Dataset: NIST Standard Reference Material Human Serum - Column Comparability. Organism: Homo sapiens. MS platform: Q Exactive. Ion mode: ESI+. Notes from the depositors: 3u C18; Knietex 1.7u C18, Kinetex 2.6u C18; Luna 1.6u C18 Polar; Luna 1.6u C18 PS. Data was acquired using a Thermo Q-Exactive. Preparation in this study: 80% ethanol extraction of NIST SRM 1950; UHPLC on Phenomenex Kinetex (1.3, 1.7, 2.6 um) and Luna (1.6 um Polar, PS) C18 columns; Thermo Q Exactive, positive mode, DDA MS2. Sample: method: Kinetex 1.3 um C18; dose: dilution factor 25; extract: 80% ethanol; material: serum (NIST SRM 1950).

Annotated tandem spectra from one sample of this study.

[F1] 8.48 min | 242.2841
57.0703 351 C4H9+
71.0858 319 C5H11+
78.9600 36
85.1012 209 C6H13+
113.9640 91
141.9583 96
159.9696 205
168.1245 41
184.8886 95
216.9849 45
242.2842 999 C16H36N+ (precursor)
Annotation?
Composition C16H36N+; not identified further. Likely class: Organonitrogen compounds. Confidence 1.00.

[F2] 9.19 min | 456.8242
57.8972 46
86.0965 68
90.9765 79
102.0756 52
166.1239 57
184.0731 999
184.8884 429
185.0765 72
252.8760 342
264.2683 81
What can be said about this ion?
Unassigned.

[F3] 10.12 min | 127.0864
58.0655 105 C3H8N+ (C3H3NO lost)
59.0608 666 C2H7N2+ (C4H4O lost)
60.0448 104 C2H6NO+ (C4H5N lost)
68.0498 130 C4H6N+ (C2H5NO lost)
69.0337 240 C4H5O+ (C2H6N2 lost)
82.0653 75 C5H8N+ (CH3NO lost)
84.0445 67 C4H6NO+ (C2H5N lost)
85.0397 212 C3H5N2O+ (C3H6 lost)
85.0761 803 C4H9N2+ (C2H2O lost)
86.0600 159 C4H8NO+ (C2H3N lost)
99.0918 109 C5H11N2+ (CO lost)
109.0757 78 C6H9N2+ (H2O lost)
110.0602 114 C6H8NO+ (NH3 lost)
127.0866 999 C6H11N2O+ (precursor)
Which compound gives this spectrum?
Composition C6H11N2O+; not identified further. Confidence 1.00.

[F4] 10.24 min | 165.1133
59.0608 137 C2H7N2+
66.0343 25
83.0604 614 C4H7N2+ (C4H6N2 lost)
84.0445 28
107.0603 179 C6H7N2+ (C2H6N2 lost)
123.0916 80 C7H11N2+ (CH2N2 lost)
124.0868 999 C6H10N3+ (C2H3N lost)
125.0710 93
125.0820 223 C5H9N4+ (C3H4 lost)
147.0917 31
148.0868 517 C8H10N3+ (NH3 lost)
149.0706 45
149.0819 47 C7H9N4+ (CH4 lost)
165.1133 765 C8H13N4+ (precursor)
What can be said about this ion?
Composition C8H13N4+; not identified further. Confidence 1.00.

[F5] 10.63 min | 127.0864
58.0656 120 C3H8N+ (C3H3NO lost)
59.0608 699 C2H7N2+ (C4H4O lost)
60.0448 62 C2H6NO+ (C4H5N lost)
68.0497 205 C4H6N+ (C2H5NO lost)
69.0338 242 C4H5O+ (C2H6N2 lost)
69.0701 53 C5H9+ (CH2N2O lost)
82.0652 120 C5H8N+ (CH3NO lost)
84.0444 77 C4H6NO+ (C2H5N lost)
84.0808 57 C5H10N+ (HNCO lost)
85.0398 206 C3H5N2O+ (C3H6 lost)
85.0760 985 C4H9N2+ (C2H2O lost)
86.0600 190 C4H8NO+ (C2H3N lost)
99.0914 134 C5H11N2+ (CO lost)
127.0865 999 C6H11N2O+ (precursor)
Identity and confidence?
Composition C6H11N2O+; not identified further. Confidence 1.00.

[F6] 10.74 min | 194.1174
58.0655 180 C3H8N+
89.0597 454
135.0441 606 C8H7O2+ (C3H9N lost)
135.0536 77
135.0916 73
136.0869 95
149.0599 72 C9H9O2+ (C2H7N lost)
152.0816 209
152.1188 77
153.0769 61
176.0803 55
194.1167 999 C11H16NO2+ (precursor)
Identity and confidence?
Composition C11H16NO2+; not identified further. Confidence 1.00.
Candidates for C11H16NO2 [M]+, with the chance of each: (4-carboxyphenyl)methyl-trimethylazanium, C[N+](C)(C)Cc1ccc(C(=O)O)cc1 0.33; other 0.67

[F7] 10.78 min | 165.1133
59.0608 35
83.0604 545 C4H7N2+ (C4H6N2 lost)
84.0444 30
107.0603 36
123.0915 100 C7H11N2+ (CH2N2 lost)
124.0868 999 C6H10N3+ (C2H3N lost)
125.0709 102
125.0818 141 C5H9N4+ (C3H4 lost)
147.0917 67
148.0866 403 C8H10N3+ (NH3 lost)
149.0815 24
165.1136 734 C8H13N4+ (precursor)
What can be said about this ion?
Composition C8H13N4+; not identified further. Confidence 1.00.

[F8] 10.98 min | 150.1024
68.0498 63 C4H6N+ (C4H6N2 lost)
83.0604 30 C4H7N2+ (C4H5N lost)
108.0810 39 C7H10N+ (CH2N2 lost)
109.0760 207 C6H9N2+ (C2H3N lost)
110.0602 61
110.0839 191
133.0761 292 C8H9N2+ (NH3 lost)
145.1840 35
150.1023 999 C8H12N3+ (precursor)
Best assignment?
Composition C8H12N3+; not identified further. Confidence 1.00.

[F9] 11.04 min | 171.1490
55.0548 36 C4H7+
59.0754 32
62.9821 342
72.0445 439 C3H6NO+ (C6H13N lost)
83.0854 86 C6H11+ (C3H8N2O lost)
89.0709 803 C3H9N2O+ (C6H10 lost)
100.1120 439 C6H14N+ (C3H5NO lost)
129.9870 46
130.0610 65
171.1492 999 C9H19N2O+ (precursor)
Best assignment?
Likely formula C9H18N2O ([M+H]+, ion C9H19N2O+). Confidence 0.95.

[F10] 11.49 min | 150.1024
68.0496 101 C4H6N+ (C4H6N2 lost)
69.0450 25 C3H5N2+ (C5H7N lost)
83.0601 26 C4H7N2+ (C4H5N lost)
108.0807 21 C7H10N+ (CH2N2 lost)
109.0759 214 C6H9N2+ (C2H3N lost)
110.0599 46
110.0837 163
123.0914 25 C7H11N2+ (HCN lost)
133.0758 208 C8H9N2+ (NH3 lost)
150.1023 999 C8H12N3+ (precursor)
Which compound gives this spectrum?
Composition C8H12N3+; not identified further. Confidence 1.00.

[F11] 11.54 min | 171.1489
62.9821 242
72.0446 439 C3H6NO+ (C6H13N lost)
83.0853 90 C6H11+ (C3H8N2O lost)
89.0709 760 C3H9N2O+ (C6H10 lost)
100.1120 444 C6H14N+ (C3H5NO lost)
130.0610 84
171.1490 999 C9H19N2O+ (precursor)
Annotation?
Likely formula C9H18N2O ([M+H]+, ion C9H19N2O+). Confidence 0.95.

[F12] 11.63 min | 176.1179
134.0716 112 C7H8N3+ (C3H6 lost)
135.0918 72 C8H11N2+ (C2H3N lost)
158.0722 52
176.1181 999 C10H14N3+ (precursor)
Identity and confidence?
Composition C10H14N3+; not identified further. Confidence 0.99.

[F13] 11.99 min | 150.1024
65.8901 21
68.0501 166 C4H6N+ (C4H6N2 lost)
69.0451 40 C3H5N2+ (C5H7N lost)
83.0608 25 C4H7N2+ (C4H5N lost)
91.9292 24
108.0556 30 C5H6N3+ (C3H6 lost)
109.0758 240 C6H9N2+ (C2H3N lost)
110.0601 31
110.0839 217
116.0667 23
123.0921 35 C7H11N2+ (HCN lost)
132.0809 22
133.0760 228 C8H9N2+ (NH3 lost)
150.1022 999 C8H12N3+ (precursor)
Best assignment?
Composition C8H12N3+; not identified further. Confidence 1.00.

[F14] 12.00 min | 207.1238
70.9738 38
83.0604 236 C4H7N2+
95.0856 35
115.9643 45
124.0868 285 C6H10N3+ (C4H5NO lost)
125.0711 43 C6H9N2O+ (C4H6N2 lost)
148.0866 222 C8H10N3+ (C2H5NO lost)
149.0713 51 C8H9N2O+ (C2H6N2 lost)
165.1135 999 C8H13N4+ (C2H2O lost)
166.0972 279 C8H12N3O+ (C2H3N lost)
207.1247 281 C10H15N4O+ (precursor)
What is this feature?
Composition C10H15N4O+; not identified further. Confidence 0.95.

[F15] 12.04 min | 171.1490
55.0546 44 C4H7+
60.0446 36
62.9819 353
64.8951 33
72.0446 517 C3H6NO+ (C6H13N lost)
83.0855 204 C6H11+ (C3H8N2O lost)
89.0708 999 C3H9N2O+ (C6H10 lost)
100.1121 307 C6H14N+ (C3H5NO lost)
129.9881 40
171.1490 988 C9H19N2O+ (precursor)
Annotation?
Likely formula C9H18N2O ([M+H]+, ion C9H19N2O+). Confidence 0.94.

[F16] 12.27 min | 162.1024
50.9809 20
121.0757 43 C7H9N2+ (C2H3N lost)
122.0710 59 C6H8N3+ (C3H4 lost)
140.0818 42
162.1024 999 C9H12N3+ (precursor)
Annotation?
Composition C9H12N3+; not identified further. Confidence 0.96.

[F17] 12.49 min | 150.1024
68.0497 81 C4H6N+ (C4H6N2 lost)
69.0449 26 C3H5N2+ (C5H7N lost)
83.0602 33 C4H7N2+ (C4H5N lost)
108.0555 24 C5H6N3+ (C3H6 lost)
109.0760 284 C6H9N2+ (C2H3N lost)
110.0596 44
110.0713 32 C5H8N3+ (C3H4 lost)
110.0838 214
122.0962 44
123.0911 35 C7H11N2+ (HCN lost)
133.0759 239 C8H9N2+ (NH3 lost)
134.0712 35 C7H8N3+ (CH4 lost)
141.0663 20
150.1022 999 C8H12N3+ (precursor)
Which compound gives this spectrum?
Composition C8H12N3+; not identified further. Confidence 1.00.

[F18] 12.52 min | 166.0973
83.0604 182 C4H7N2+ (C4H5NO lost)
84.0444 46 C4H6NO+ (C4H6N2 lost)
124.0868 999 C6H10N3+ (C2H2O lost)
125.0708 92 C6H9N2O+ (C2H3N lost)
125.0819 268
148.0866 135 C8H10N3+ (H2O lost)
149.0700 32
149.0817 31
166.0971 492 C8H12N3O+ (precursor)
What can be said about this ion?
Composition C8H12N3O+; not identified further. Confidence 0.99.

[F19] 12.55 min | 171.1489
58.9869 41
62.9819 321
72.0446 607 C3H6NO+ (C6H13N lost)
73.0804 39
83.0855 104 C6H11+ (C3H8N2O lost)
88.0493 41
89.0709 668 C3H9N2O+ (C6H10 lost)
100.1121 208 C6H14N+ (C3H5NO lost)
129.9871 67
130.0610 95
151.8262 44
171.1489 999 C9H19N2O+ (precursor)
What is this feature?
Likely formula C9H18N2O ([M+H]+, ion C9H19N2O+). Confidence 0.94.

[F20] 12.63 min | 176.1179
72.9736 41
81.0749 40
111.0432 42
134.0713 54 C7H8N3+ (C3H6 lost)
135.0915 52 C8H11N2+ (C2H3N lost)
136.0998 63 C8H12N2+•
148.0861 37 C8H10N3+ (C2H4 lost)
176.1182 999 C10H14N3+ (precursor)
Which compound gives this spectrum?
Composition C10H14N3+; not identified further. Confidence 0.96.

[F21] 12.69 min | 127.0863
58.0656 113 C3H8N+ (C3H3NO lost)
59.0608 686 C2H7N2+ (C4H4O lost)
60.0448 182 C2H6NO+ (C4H5N lost)
68.0498 195 C4H6N+ (C2H5NO lost)
69.0338 270 C4H5O+ (C2H6N2 lost)
69.0701 113 C5H9+ (CH2N2O lost)
82.0651 74 C5H8N+ (CH3NO lost)
84.0808 45 C5H10N+ (HNCO lost)
85.0396 67 C3H5N2O+ (C3H6 lost)
85.0760 999 C4H9N2+ (C2H2O lost)
86.0601 173 C4H8NO+ (C2H3N lost)
99.0916 80 C5H11N2+ (CO lost)
110.0598 55 C6H8NO+ (NH3 lost)
127.0865 940 C6H11N2O+ (precursor)
Best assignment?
Composition C6H11N2O+; not identified further. Confidence 1.00.

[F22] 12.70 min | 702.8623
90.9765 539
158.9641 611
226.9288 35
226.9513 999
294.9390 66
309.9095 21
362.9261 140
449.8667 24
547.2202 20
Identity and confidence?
No annotation.

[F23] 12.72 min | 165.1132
59.0607 111 C2H7N2+
66.0341 41 C4H4N+ (C4H9N3 lost)
67.0293 28
83.0604 737 C4H7N2+ (C4H6N2 lost)
107.0602 136 C6H7N2+ (C2H6N2 lost)
123.0915 78 C7H11N2+ (CH2N2 lost)
124.0868 736 C6H10N3+ (C2H3N lost)
125.0710 75
125.0819 477 C5H9N4+ (C3H4 lost)
147.0916 58
148.0866 624 C8H10N3+ (NH3 lost)
149.0706 33
149.0810 123
165.1134 999 C8H13N4+ (precursor)
Identity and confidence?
Composition C8H13N4+; not identified further. Confidence 1.00.

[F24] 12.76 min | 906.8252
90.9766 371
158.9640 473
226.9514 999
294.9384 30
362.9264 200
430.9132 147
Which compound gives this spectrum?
Unknown.

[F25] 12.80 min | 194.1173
58.0655 197 C3H8N+
89.0596 100
107.0490 31 C7H7O+ (C4H9NO lost)
111.0917 31
124.0868 27
133.0854 24
135.0439 567 C8H7O2+ (C3H9N lost)
135.0913 51
136.0869 48
151.0977 25
152.0816 46
152.1181 45
176.0814 32
194.1168 999 C11H16NO2+ (precursor)
Identity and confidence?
Composition C11H16NO2+; not identified further. Confidence 1.00.
Candidates for C11H16NO2 [M]+, with the chance of each: (4-carboxyphenyl)methyl-trimethylazanium, C[N+](C)(C)Cc1ccc(C(=O)O)cc1 0.23; other 0.77

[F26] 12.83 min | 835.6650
86.0965 999 C5H12N+
90.9763 59
146.9813 729 C2H5NaO4P+
182.2204 62
184.0726 58
229.2459 62
300.1908 64
362.4095 59
550.6478 69
652.5977 655 C42H79NNaO2+
653.6059 91
776.5903 412 C44H84NNaO6P+ (C3H9N lost)
777.5910 64
835.6565 89 C47H93N2NaO6P+ (precursor)
Best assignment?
[M+Na]+ of SM 42:2;O2, C47H93N2O6P. Confidence 0.92.

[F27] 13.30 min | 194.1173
58.0655 169 C3H8N+
82.9332 16
89.0596 16
107.0488 29 C7H7O+ (C4H9NO lost)
128.9503 42
135.0439 537 C8H7O2+ (C3H9N lost)
136.0474 21
141.9703 44
142.9780 62
146.9612 37
149.0596 17
170.9728 113
176.9717 65
194.1174 999 C11H16NO2+ (precursor)
Identity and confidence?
Composition C11H16NO2+; not identified further. Confidence 0.99.
Candidates, with the chance of each: 4-[2-(methylamino)propyl]benzoic acid, CNC(C)Cc1ccc(C(=O)O)cc1 as [M+H]+ 0.06; 3,4-Methylenedioxy-N-methylamphetamine (MDMA), CNC(C)Cc1ccc2c(c1)OCO2 as [M+H]+ 0.06; (4-carboxyphenyl)methyl-trimethylazanium, C[N+](C)(C)Cc1ccc(C(=O)O)cc1 as [M]+ 0.05; other 0.83
